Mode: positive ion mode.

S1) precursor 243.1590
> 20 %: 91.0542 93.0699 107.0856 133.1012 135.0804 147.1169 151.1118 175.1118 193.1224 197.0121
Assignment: Ion formula C13H23O4+; adduct and structure open. Estimated probability 1.00. Eluted at 2.3 min.
Peak assignments: 193.1224 C12H17O2+; 175.1118 C12H15O+; 151.1118 C10H15O+; 147.1169 C11H15+; 133.1012 C10H13+; 107.0856 C8H11+; 93.0699 C7H9+; 91.0542 C7H7+

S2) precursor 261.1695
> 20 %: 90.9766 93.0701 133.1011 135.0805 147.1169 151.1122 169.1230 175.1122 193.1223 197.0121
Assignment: C13H25O5+; most likely C13H24O5 as [M+H]+. No structure assigned. Estimated probability 0.94. Eluted at 2.3 min.
Peak assignments: 193.1223 C12H17O2+; 175.1122 C12H15O+; 169.1230 C10H17O2+; 151.1122 C10H15O+; 147.1169 C11H15+; 135.0805 C9H11O+; 133.1011 C10H13+; 93.0701 C7H9+

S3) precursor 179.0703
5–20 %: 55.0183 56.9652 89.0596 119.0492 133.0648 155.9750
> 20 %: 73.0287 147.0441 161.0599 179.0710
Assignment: C10H11O3+; most likely C10H10O3 as [M+H]+. No structure assigned. Estimated probability 0.92. Eluted at 2.3 min.
Peak assignments: 179.0710 precursor; 161.0599 C10H9O2+; 147.0441 C9H7O2+; 133.0648 C9H9O+; 119.0492 C8H7O+; 73.0287 C3H5O2+; 55.0183 C3H3O+

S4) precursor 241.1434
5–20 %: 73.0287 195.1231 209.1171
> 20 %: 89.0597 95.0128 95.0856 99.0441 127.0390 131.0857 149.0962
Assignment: C13H21O4+; most likely C13H20O4 as [M+H]+. No structure assigned. Estimated probability 0.84. Eluted at 2.3 min.
Peak assignments: 209.1171 C12H17O3+; 149.0962 C10H13O+; 131.0857 C10H11+; 127.0390 C6H7O3+; 99.0441 C5H7O2+; 95.0856 C7H11+; 95.0128 C5H3O2+; 89.0597 C4H9O2+; 73.0287 C3H5O2+

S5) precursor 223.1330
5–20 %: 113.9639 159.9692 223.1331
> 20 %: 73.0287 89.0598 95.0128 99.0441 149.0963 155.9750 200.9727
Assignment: Ion formula C13H19O3+; adduct and structure open. Estimated probability 0.95. Eluted at 2.3 min.
Structure candidates for C13H18O3 [M+H]+, most likely first: C1OC1COC1CC2CC1C1C2CC2OC21 (14%); C1OC1COC1CC2CC1C1CC3OC3C21 (12%); CCOC(=O)C1CC2CC1C=CC=C2OC (4%); not listed (70%)
Peak assignments: 223.1331 precursor; 149.0963 C10H13O+; 99.0441 C5H7O2+; 95.0128 C5H3O2+; 73.0287 C3H5O2+

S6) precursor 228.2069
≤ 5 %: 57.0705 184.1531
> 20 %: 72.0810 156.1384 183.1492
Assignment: Ion formula C12H26N3O+; adduct and structure open. Estimated probability 0.92. Eluted at 2.5 min.
Peak assignments: 183.1492 C10H19N2O+; 156.1384 C9H18NO+; 72.0810 C4H10N+; 57.0705 C4H9+

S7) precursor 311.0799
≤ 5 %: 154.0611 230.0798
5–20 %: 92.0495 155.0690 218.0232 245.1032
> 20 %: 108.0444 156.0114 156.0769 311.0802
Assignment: Sulfadimethoxine, C12H14N4O4S, [M+H]+, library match (level 2). SMILES COc1cc(NS(=O)(=O)c2ccc(N)cc2)nc(OC)n1 Could also be Sulfadoxine (COc1ncnc(NS(=O)(=O)c2ccc(N)cc2)c1OC). (Benzenoids > Benzene and substituted derivatives). Eluted at 2.6 min.
Peak assignments: 311.0802 precursor; 245.1032 C12H13N4O2+; 218.0232 C6H8N3O4S+; 156.0769 C6H10N3O2+; 156.0114 C6H6NO2S+; 154.0611 C6H8N3O2+; 108.0444 C6H6NO+; 92.0495 C6H6N+

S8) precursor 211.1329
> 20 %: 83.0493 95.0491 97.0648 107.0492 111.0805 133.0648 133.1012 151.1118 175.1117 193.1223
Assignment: Ion formula C12H19O3+; adduct and structure open. Estimated probability 1.00. Eluted at 2.6 min.
Peak assignments: 193.1223 C12H17O2+; 175.1117 C12H15O+; 151.1118 C10H15O+; 133.1012 C10H13+; 133.0648 C9H9O+; 111.0805 C7H11O+; 107.0492 C7H7O+; 97.0648 C6H9O+; 95.0491 C6H7O+; 83.0493 C5H7O+

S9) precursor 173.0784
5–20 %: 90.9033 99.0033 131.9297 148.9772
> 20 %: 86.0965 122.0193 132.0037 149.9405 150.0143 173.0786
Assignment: Not annotated. Eluted at 2.7 min.

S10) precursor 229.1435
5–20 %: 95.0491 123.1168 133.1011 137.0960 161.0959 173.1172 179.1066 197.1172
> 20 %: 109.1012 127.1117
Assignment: C12H21O4+; most likely C12H20O4 as [M+H]+. No structure assigned. Likely class: Keto acids and derivatives. Estimated probability 0.99. Eluted at 2.8 min.
Peak assignments: 197.1172 C11H17O3+; 179.1066 C11H15O2+; 173.1172 C9H17O3+; 161.0959 C11H13O+; 137.0960 C9H13O+; 133.1011 C10H13+; 127.1117 C8H15O+; 123.1168 C9H15+; 109.1012 C8H13+; 95.0491 C6H7O+

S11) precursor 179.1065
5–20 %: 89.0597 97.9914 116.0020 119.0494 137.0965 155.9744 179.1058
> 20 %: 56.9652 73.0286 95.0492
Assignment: Ion formula C11H15O2+; adduct and structure open. Estimated probability 1.00. Eluted at 2.8 min.
Peak assignments: 179.1058 precursor; 137.0965 C9H13O+; 119.0494 C8H7O+; 95.0492 C6H7O+; 73.0286 C3H5O2+

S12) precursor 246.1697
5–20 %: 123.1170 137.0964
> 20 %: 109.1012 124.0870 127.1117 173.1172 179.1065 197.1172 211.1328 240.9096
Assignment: C12H24NO4+; most likely C12H20O4 as [M+NH4]+. No structure assigned. Estimated probability 0.96. Eluted at 2.8 min.
Peak assignments: 211.1328 C12H19O3+; 197.1172 C11H17O3+; 179.1065 C11H15O2+; 173.1172 C9H17O3+; 137.0964 C9H13O+; 127.1117 C8H15O+; 123.1170 C9H15+; 109.1012 C8H13+

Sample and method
Source given for the study: environmental samples
Acquired on: Q Exactive
Preparation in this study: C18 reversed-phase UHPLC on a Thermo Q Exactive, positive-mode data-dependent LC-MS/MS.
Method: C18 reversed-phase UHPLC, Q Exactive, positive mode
Data set: EMP 500 Metabolomics
Keywords: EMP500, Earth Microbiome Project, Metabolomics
